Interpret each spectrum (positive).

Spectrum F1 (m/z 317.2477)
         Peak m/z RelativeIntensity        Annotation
          299.237               100 C21H31O+ (H2O lost)
          281.226                81 C21H29+ (2 H2O lost)
          151.112                45 C10H15O+ (C11H18O lost)
          227.179                41 C17H23+ (C4H10O2 lost)
          173.133                24 C13H17+ (C8H16O2 lost)
          245.190                22 C17H25O+ (C4H8O lost)
          317.248                19 C21H33O2+ (precursor)
          133.101                18 C10H13+ (C11H20O2 lost)
          187.148                17 C14H19+ (C7H14O2 lost)
          163.112                15 C11H15O+ (C10H18O lost)
          199.148                14 C15H19+ (C6H14O2 lost)
          211.148                13
          159.117                13 C12H15+ (C9H18O2 lost)
          271.012                11
          225.164                10
          145.101                10 C11H13+ (C10H20O2 lost)
          185.133                 8 C14H17+ (C7H16O2 lost)
          300.240                 8
          113.096                 7         C7H13O+
          191.143                 7 C13H19O+ (C8H14O lost)
          147.117                 7 C11H15+ (C10H18O2 lost)
          243.174                 7 C17H23O+ (C4H10O lost)
          299.202                 6
          282.230                 6
          119.086                 6 C9H11+ (C12H22O2 lost)
          171.117                 6 C13H15+ (C8H18O2 lost)
          165.127                 6 C11H17O+ (C10H16O lost)
           95.086                 6          C7H11+
Which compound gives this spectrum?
Ion C21H33O2+, likely [M+H]+ of C21H32O2; structure open. Class: Steroids and steroid derivatives. (p = 0.84). Retention 35.3 min.
Possible structures for C21H32O2 [M+H]+ (probability): CC1CC2(C)C3=CCC4(C)C(CCC4(C)O)C3CCC2CC1=O, p=7% | C=CC12CCC(C)(O)CC1=CCC1C2CCC2(C)C(O)CCC12, p=5% | CCC1CC2C3CC=C4CC(O)CCC4(C)C3CCC2(C)C1=O, p=5% | other, p=83%

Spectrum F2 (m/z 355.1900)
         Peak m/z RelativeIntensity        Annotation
          295.169               100 C20H23O2+ (C2H4O2 lost)
          355.190                56 C22H27O4+ (precursor)
          267.174                44 C19H23O+ (C3H4O3 lost)
          337.180                29 C22H25O3+ (H2O lost)
          249.164                26 C19H21+ (C3H6O4 lost)
          249.184                17
          337.034                14
          309.185                14 C21H25O2+ (CH2O2 lost)
          239.143                11 C17H19O+ (C5H8O3 lost)
          103.076                10        C5H11O2+
          296.175                10
          313.155                 8
          253.159                 6 C18H21O+ (C4H6O3 lost)
          291.174                 6 C21H23O+ (CH2O2 + H2O lost)
          277.159                 6 C20H21O+ (C2H6O3 lost)
          337.069                 6
          281.154                 6 C19H21O2+ (C3H6O2 lost)
          327.195                 5 C21H27O3+ (CO lost)
           91.058                 5
          285.009                 5
          223.148                 5 C17H19+ (C5H8O4 lost)
          313.180                 5 C20H25O3+ (C2H2O lost)
          221.132                 5 C17H17+ (C5H10O4 lost)
          319.169                 4 C22H23O2+ (2 H2O lost)
          235.148                 4 C18H19+ (C4H8O4 lost)
What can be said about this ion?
Ion formula C22H27O4+; adduct and structure open. (p = 1.00). Retention 35.4 min.

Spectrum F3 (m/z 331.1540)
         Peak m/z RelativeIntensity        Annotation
          313.143               100 C19H21O4+ (H2O lost)
          243.065                95 C14H11O4+ (C5H12O lost)
          331.154                16 C19H23O5+ (precursor)
          189.055                 6 C11H9O3+ (C8H14O2 lost)
          295.133                 6 C19H19O3+ (2 H2O lost)
          314.147                 6
          285.148                 6 C18H21O3+ (CH2O2 lost)
          215.070                 5 C13H11O3+ (C6H12O2 lost)
          271.060                 4
          273.112                 4 C16H17O4+ (C3H6O lost)
          123.044                 4         C7H7O2+
          244.069                 4
Annotation?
Ion formula C19H23O5+; adduct and structure open. (p = 1.00). Retention 35.5 min.

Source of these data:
Organism or sample type: Aspergillus nidulans
Acquired on: Q Exactive
Preparation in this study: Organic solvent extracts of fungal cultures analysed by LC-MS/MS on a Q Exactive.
Extract: organic solvent extract
Genotype: wild type
Strain: FGSC A4
Project: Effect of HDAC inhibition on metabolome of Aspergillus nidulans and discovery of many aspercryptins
Tags: HDAC inhibition, natural products, Secondary Metabolites, aspercryptin, fellutamide
